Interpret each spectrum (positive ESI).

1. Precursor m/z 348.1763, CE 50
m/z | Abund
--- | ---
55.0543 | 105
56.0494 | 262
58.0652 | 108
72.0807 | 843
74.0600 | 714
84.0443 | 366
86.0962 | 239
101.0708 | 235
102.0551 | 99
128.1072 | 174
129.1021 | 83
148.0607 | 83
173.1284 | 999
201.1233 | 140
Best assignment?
Assigned ions: 173.1284 C8H17N2O2+, 86.0962 C5H12N+, 84.0443 C4H6NO+, 74.0600 C3H8NO+, 72.0807 C4H10N+, 56.0494 C3H6N+. C14H26N3O7+; most likely C14H25N3O7 as [M+H]+. No structure assigned. Observed at 587 s.
Possible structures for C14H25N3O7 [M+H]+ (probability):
- Thr-Val-Glu, CC(C)C(NC(=O)C(N)C(C)O)C(=O)NC(CCC(=O)O)C(=O)O 0.43
- other 0.57

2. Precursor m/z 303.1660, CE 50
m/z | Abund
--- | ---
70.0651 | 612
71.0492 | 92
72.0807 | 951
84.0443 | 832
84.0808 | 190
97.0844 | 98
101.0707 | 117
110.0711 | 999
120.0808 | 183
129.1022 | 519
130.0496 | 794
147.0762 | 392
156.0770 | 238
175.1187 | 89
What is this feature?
Peaks explained: 110.0711 C5H8N3+, 72.0807 C4H10N+. C12H23N4O5+; most likely C12H22N4O5 as [M+H]+. No structure assigned. Observed at 587 s.
Possible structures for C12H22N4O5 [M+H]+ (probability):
- Gly-Val-Gln, CC(C)C(NC(=O)CN)C(=O)NC(CCC(N)=O)C(=O)O 0.34
- Val-Gly-Gln, CC(C)C(N)C(=O)NCC(=O)NC(CCC(N)=O)C(=O)O 0.05
- other 0.61

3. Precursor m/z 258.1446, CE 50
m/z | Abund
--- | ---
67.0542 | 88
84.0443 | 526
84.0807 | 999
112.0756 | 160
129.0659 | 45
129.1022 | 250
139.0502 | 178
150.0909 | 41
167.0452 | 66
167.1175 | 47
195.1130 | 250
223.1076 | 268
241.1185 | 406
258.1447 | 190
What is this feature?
Fragment formulas: 241.1185 C11H17N2O4+, 223.1076 C11H15N2O3+, 84.0807 C5H10N+, 84.0443 C4H6NO+. Composition C11H20N3O4+; not identified further. Likely class: Carboxylic acids and derivatives. Observed at 588 s.

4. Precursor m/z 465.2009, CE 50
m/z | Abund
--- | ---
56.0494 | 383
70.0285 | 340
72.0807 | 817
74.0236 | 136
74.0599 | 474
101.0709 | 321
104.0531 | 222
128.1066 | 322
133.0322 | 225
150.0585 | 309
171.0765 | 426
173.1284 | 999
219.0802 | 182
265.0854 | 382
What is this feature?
Main product ions: 173.1284 C8H17N2O2+, 72.0807 C4H10N+. C18H33N4O8S+; most likely C18H32N4O8S as [M+H]+. No structure assigned. Likely class: Carboxylic acids and derivatives. Observed at 588 s.
Possible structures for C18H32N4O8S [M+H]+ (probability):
- CSCCC(NC(=O)C(CC(=O)O)NC(=O)C(NC(=O)C(N)C(C)O)C(C)C)C(=O)O (in silico) 0.06
- CSCCC(NC(=O)CC(NC(=O)C(NC(=O)C(N)C(C)O)C(C)C)C(=O)O)C(=O)O (in silico) 0.05
- other 0.89

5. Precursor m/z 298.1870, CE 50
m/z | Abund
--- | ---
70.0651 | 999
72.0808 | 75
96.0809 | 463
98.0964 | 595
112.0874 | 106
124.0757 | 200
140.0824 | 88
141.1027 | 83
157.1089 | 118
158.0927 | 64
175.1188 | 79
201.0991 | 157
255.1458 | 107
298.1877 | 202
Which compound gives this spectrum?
Main product ions: 98.0964 C6H12N+, 70.0651 C4H8N+. Composition C13H24N5O3+; not identified further. Likely class: Carboxylic acids and derivatives. Observed at 588 s.

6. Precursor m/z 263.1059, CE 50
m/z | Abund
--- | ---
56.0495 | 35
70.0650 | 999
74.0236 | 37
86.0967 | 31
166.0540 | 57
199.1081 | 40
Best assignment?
C10H19N2O4S+; most likely C10H18N2O4S as [M+H]+. No structure assigned. Likely class: Carboxylic acids and derivatives. Observed at 589 s.
Possible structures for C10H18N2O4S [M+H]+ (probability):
- CS(=O)CCC(NC(=O)C1CCCN1)C(=O)O (in silico) 0.21
- other 0.79

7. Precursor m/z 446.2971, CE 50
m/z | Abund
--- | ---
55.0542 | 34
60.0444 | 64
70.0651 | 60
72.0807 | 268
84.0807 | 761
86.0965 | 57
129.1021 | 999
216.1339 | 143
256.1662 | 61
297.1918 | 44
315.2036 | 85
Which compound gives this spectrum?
Assigned ions: 256.1662 C12H22N3O3+, 216.1339 C9H18N3O3+, 129.1021 C6H13N2O+, 84.0807 C5H10N+, 72.0807 C4H10N+, 60.0444 C2H6NO+. C20H40N5O6+; most likely C20H39N5O6 as [M+H]+. No structure assigned. Observed at 589 s.

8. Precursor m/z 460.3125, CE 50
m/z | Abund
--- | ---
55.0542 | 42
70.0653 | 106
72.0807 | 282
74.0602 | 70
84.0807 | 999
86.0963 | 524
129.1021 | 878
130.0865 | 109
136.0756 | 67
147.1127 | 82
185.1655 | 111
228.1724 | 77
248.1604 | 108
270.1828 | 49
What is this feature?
C21H42N5O6+; most likely C21H41N5O6 as [M+H]+. No structure assigned. Likely class: Polypeptides. Observed at 589 s.
Possible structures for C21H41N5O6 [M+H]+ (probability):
- CCC(C)C(NC(=O)C(N)C(C)C)C(=O)NC(C(=O)NC(CCCCN)C(=O)O)C(C)O (in silico) 0.14
- other 0.86

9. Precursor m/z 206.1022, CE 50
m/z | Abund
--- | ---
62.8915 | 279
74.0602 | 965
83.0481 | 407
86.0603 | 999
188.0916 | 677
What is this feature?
Assigned ions: 188.0916 C8H14NO4+, 86.0603 C4H8NO+, 74.0602 C3H8NO+. Composition C8H16NO5+; not identified further. Observed at 589 s.

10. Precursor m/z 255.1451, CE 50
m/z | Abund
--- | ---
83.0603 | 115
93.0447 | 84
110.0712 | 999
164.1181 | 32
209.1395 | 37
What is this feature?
Marker ions: 110.0712 histidine immonium. Level 3: C11H18N4O3 | [M+H]+ | histidyl-dl-valine or isomer | CC(C)C(NC(=O)C(N)Cc1cnc[nH]1)C(=O)O. Compound class: Organic acids and derivatives / Carboxylic acids and derivatives. Observed at 590 s.

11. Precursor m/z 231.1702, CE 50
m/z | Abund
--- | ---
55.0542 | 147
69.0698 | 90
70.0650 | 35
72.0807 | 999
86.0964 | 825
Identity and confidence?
Main product ions: 86.0964 C5H12N+, 72.0807 C4H10N+. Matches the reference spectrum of ValylIsoleucine. Formula C11H22N2O3, ion [M+H]+, structure CCC(C)C(NC(=O)C(N)C(C)C)C(=O)O. Isomers are not excluded. Compound class: Organic acids and derivatives / Carboxylic acids and derivatives. Observed at 590 s.

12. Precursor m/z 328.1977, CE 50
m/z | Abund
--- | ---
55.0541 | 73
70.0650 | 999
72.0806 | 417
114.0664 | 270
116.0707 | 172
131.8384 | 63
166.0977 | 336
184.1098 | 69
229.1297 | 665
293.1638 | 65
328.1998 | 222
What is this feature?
Fragment formulas: 229.1297 C9H17N4O3+, 72.0806 C4H10N+, 70.0650 C4H8N+. C14H26N5O4+; most likely C14H25N5O4 as [M+H]+. No structure assigned. Likely class: Carboxylic acids and derivatives. Observed at 590 s.
Possible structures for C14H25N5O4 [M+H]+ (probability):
- CC1NC(=NCCCC(NC(=O)C(N)C(C)C)C(=O)O)NC1=O (in silico) 0.10
- other 0.90

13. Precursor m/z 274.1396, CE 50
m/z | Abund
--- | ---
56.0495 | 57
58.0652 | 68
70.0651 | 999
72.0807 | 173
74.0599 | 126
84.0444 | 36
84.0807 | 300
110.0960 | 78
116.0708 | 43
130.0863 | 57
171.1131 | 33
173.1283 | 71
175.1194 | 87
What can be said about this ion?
Assigned ions: 84.0807 C5H10N+, 70.0651 C4H8N+. C11H20N3O5+; most likely C11H19N3O5 as [M+H]+. No structure assigned. Observed at 590 s.

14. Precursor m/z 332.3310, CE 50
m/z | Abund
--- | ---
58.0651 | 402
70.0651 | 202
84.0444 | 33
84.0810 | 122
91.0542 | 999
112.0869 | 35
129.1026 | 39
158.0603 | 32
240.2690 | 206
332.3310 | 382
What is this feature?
Main product ions: 240.2690 C16H34N+, 91.0542 C7H7+, 58.0651 C3H8N+. Composition C23H42N+; not identified further. Likely class: Benzene and substituted derivatives. Observed at 590 s.

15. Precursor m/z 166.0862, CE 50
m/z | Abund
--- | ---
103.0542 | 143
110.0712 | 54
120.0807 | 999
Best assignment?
The precursor loses CH2O2 (formic acid (or H2O + CO)) to 120.0807. Marker ions: 120.0807 phenylalanine immonium. Putatively Phenylalanine (C9H11NO2, [M+H]+): NC(Cc1ccccc1)C(=O)O. Belongs to Carboxylic acids and derivatives. Observed at 591 s.

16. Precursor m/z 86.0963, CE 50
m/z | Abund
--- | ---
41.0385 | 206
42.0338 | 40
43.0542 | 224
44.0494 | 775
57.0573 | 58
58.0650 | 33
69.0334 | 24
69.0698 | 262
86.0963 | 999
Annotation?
Assigned ions: 69.0698 C5H9+, 44.0494 C2H6N+, 43.0542 C3H7+. Composition C5H12N+; not identified further. Observed at 591 s.

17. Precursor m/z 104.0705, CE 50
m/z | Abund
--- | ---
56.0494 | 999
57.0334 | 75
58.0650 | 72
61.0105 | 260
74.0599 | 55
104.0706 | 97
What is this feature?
Fragments: 57.0334 C3H5O+, 56.0494 C3H6N+. Composition C4H10NO2+; not identified further. Observed at 591 s.

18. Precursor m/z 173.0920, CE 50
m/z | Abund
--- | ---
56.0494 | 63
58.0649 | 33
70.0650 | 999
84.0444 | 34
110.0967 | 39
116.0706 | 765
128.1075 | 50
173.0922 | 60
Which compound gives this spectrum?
Fragments: 116.0706 C5H10NO2+, 70.0650 C4H8N+. Composition C7H13N2O3+; not identified further. Likely class: Carboxylic acids and derivatives. Observed at 591 s.

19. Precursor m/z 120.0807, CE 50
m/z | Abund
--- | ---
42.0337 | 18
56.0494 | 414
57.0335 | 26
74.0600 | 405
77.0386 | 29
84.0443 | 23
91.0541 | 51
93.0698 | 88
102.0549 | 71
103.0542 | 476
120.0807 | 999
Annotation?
Fragment formulas: 103.0542 C8H7+, 93.0698 C7H9+, 91.0541 C7H7+, 56.0494 C3H6N+. Composition C8H10N+; not identified further. Observed at 591 s.

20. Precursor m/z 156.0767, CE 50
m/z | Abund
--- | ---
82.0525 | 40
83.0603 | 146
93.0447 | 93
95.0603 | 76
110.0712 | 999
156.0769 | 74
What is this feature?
The precursor loses CH2O2 (formic acid (or H2O + CO)) to 110.0712. Diagnostic: 110.0712 histidine immonium. Level 2: histidine | C6H9N3O2 | [M+H]+ | NC(Cc1cnc[nH]1)C(=O)O. (Organic acids and derivatives > Carboxylic acids and derivatives). Observed at 591 s.

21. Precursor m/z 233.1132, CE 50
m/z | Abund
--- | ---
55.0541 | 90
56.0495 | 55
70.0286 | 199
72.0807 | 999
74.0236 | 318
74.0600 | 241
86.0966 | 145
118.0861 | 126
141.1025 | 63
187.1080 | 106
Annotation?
Marker ions: 72.0807 valine immonium. C9H16N2O5, [M+H]+: Aspartyl-Valine or an isomer (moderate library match). C(=O)(O)C(NC(=O)C(N)CC(=O)O)C(C)C. (Carboxylic acids and derivatives). Observed at 591 s.

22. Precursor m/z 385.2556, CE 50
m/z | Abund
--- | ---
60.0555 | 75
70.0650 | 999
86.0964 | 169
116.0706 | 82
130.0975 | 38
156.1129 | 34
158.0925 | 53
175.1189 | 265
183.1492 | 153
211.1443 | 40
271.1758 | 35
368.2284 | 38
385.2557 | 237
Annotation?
Fragment formulas: 183.1492 C10H19N2O+, 175.1189 C6H15N4O2+, 158.0925 C6H12N3O2+, 116.0706 C5H10NO2+, 86.0964 C5H12N+, 70.0650 C4H8N+. C17H33N6O4+; most likely C17H32N6O4 as [M+H]+. No structure assigned. Likely class: Polypeptides. Observed at 591 s.
Possible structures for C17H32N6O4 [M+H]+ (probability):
- prolylisoleucylarginine, CCC(C)C(NC(=O)C1CCCN1)C(=O)NC(CCCN=C(N)N)C(=O)O 0.34
- Pro-Leu-Arg, CC(C)CC(NC(=O)C1CCCN1)C(=O)NC(CCCN=C(N)N)C(=O)O 0.05
- other 0.61

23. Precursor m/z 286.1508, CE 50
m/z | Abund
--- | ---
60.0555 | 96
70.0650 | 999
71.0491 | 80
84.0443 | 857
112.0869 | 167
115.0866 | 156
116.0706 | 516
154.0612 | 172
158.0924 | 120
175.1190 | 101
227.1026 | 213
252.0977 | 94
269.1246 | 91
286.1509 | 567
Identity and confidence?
Fragments: 84.0443 C4H6NO+, 70.0650 C4H8N+. C11H20N5O4+; most likely C11H19N5O4 as [M+H]+. No structure assigned. Likely class: Carboxylic acids and derivatives. Observed at 591 s.
Possible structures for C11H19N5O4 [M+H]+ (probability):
- NC(N)=NCCCC(NC(=O)C1CCC(=O)N1)C(=O)O 0.17
- other 0.83

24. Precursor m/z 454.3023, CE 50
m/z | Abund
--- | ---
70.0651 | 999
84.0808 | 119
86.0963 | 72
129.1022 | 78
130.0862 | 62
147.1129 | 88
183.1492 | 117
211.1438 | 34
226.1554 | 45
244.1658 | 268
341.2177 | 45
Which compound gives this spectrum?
Fragment formulas: 244.1658 C11H22N3O3+, 70.0651 C4H8N+. C22H40N5O5+; most likely C22H39N5O5 as [M+H]+. No structure assigned. Likely class: Polypeptides. Observed at 591 s.
Possible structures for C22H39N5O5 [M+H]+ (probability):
- CCC(C)C(N)C(=O)N1CCCC1C(=O)N1CCCC1C(=O)NC(CCCCN)C(=O)O (in silico) 0.20
- other 0.80

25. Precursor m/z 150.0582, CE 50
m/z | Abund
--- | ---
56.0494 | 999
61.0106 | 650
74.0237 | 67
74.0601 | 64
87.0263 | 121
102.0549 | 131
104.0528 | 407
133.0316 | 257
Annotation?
Neutral losses: H3N (ammonia) to 133.0316, CH2O2 (formic acid (or H2O + CO)) to 104.0528. [M+H]+, C5H11NO2S, CSCCC(N)C(=O)O, Methionine [level 2]. Belongs to Organic acids and derivatives / Carboxylic acids and derivatives. Observed at 592 s.

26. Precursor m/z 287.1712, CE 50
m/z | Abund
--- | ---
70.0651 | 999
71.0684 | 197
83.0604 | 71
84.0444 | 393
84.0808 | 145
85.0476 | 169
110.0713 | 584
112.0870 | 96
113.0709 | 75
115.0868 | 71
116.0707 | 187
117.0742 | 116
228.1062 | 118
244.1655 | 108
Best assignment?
Fragments: 110.0713 C5H8N3+, 84.0444 C4H6NO+, 70.0651 C4H8N+. C12H23N4O4+; most likely C12H22N4O4 as [M+H]+. No structure assigned. Observed at 592 s.

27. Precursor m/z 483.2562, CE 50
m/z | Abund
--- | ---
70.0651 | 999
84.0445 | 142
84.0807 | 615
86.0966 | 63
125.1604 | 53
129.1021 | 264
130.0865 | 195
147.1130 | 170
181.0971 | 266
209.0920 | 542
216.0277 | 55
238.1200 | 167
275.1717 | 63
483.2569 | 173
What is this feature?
Fragment formulas: 209.0920 C10H13N2O3+, 84.0807 C5H10N+, 70.0651 C4H8N+. C21H35N6O7+; most likely C21H34N6O7 as [M+H]+. No structure assigned. Likely class: Polypeptides. Observed at 592 s.
Possible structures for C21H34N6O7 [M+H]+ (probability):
- CC(NC(=O)CNC(=O)C1CCCN1C(=O)C1CCC(=O)N1)C(=O)NC(CCCCN)C(=O)O (in silico) 0.21
- other 0.79

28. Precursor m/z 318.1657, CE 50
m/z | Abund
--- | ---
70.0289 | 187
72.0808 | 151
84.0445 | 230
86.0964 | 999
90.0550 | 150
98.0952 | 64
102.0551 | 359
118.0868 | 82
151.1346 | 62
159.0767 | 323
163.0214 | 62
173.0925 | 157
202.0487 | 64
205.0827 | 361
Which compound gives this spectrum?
Main product ions: 205.0827 C7H13N2O5+, 86.0964 C5H12N+. C13H24N3O6+; most likely C13H23N3O6 as [M+H]+. No structure assigned. Likely class: Carboxylic acids and derivatives. Observed at 593 s.
Possible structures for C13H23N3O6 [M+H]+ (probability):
- Leu-Asp-Ala, CC(C)CC(N)C(=O)NC(CC(=O)O)C(=O)NC(C)C(=O)O 0.15
- Ile-Asp-Ala, CCC(C)C(N)C(=O)NC(CC(=O)O)C(=O)NC(C)C(=O)O 0.08
- other 0.77

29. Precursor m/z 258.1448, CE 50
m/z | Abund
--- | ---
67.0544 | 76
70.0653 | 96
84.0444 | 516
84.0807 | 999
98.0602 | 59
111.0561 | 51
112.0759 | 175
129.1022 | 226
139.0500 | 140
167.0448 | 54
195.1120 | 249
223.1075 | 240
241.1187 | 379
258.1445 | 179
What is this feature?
Fragments: 241.1187 C11H17N2O4+, 84.0807 C5H10N+, 84.0444 C4H6NO+. C11H20N3O4+; most likely C11H19N3O4 as [M+H]+. No structure assigned. Likely class: Carboxylic acids and derivatives. Observed at 593 s.

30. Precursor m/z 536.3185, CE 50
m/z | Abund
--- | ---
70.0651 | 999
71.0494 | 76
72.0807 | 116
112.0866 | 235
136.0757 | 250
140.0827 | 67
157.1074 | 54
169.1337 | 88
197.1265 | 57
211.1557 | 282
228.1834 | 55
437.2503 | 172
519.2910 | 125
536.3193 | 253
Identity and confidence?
Peaks explained: 211.1557 C10H19N4O+, 136.0757 C8H10NO+, 70.0651 C4H8N+. C25H42N7O6+; most likely C25H41N7O6 as [M+H]+. No structure assigned. Likely class: Polypeptides. Observed at 593 s.

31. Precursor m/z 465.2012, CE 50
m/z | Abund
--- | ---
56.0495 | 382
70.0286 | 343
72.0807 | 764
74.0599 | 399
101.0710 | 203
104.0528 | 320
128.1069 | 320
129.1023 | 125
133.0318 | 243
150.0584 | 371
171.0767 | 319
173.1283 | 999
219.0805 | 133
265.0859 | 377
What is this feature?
Main product ions: 173.1283 C8H17N2O2+, 74.0599 C3H8NO+, 72.0807 C4H10N+. C18H33N4O8S+; most likely C18H32N4O8S as [M+H]+. No structure assigned. Likely class: Carboxylic acids and derivatives. Observed at 593 s.
Possible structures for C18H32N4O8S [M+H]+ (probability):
- CSCCC(NC(=O)C(CC(=O)O)NC(=O)C(NC(=O)C(N)C(C)O)C(C)C)C(=O)O (in silico) 0.06
- CSCCC(NC(=O)CC(NC(=O)C(NC(=O)C(N)C(C)O)C(C)C)C(=O)O)C(=O)O (in silico) 0.05
- other 0.89

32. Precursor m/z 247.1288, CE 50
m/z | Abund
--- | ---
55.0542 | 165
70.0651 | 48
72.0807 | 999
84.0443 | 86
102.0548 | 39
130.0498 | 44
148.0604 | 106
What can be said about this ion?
Diagnostic: 72.0807 valine immonium. Level 2: Val-Glu | C10H18N2O5 | [M+H]+ | CC(C)C(N)C(=O)NC(CCC(=O)O)C(=O)O. Belongs to Carboxylic acids and derivatives. Observed at 594 s.

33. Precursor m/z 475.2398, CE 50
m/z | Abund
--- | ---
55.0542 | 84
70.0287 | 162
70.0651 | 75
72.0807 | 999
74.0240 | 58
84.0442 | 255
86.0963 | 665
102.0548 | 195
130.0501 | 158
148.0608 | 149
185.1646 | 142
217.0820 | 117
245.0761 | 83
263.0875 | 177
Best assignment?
Fragments: 86.0963 C5H12N+, 72.0807 C4H10N+. C20H35N4O9+; most likely C20H34N4O9 as [M+H]+. No structure assigned. Likely class: Polypeptides. Observed at 594 s.

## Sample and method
Species: Escherichia coli
Mass spectrometer: Thermo Orbitrap Exploris 240
Strain: clinical isolate
Material: culture supernatant
Dose: 4x MIC
Time: 2 h
Data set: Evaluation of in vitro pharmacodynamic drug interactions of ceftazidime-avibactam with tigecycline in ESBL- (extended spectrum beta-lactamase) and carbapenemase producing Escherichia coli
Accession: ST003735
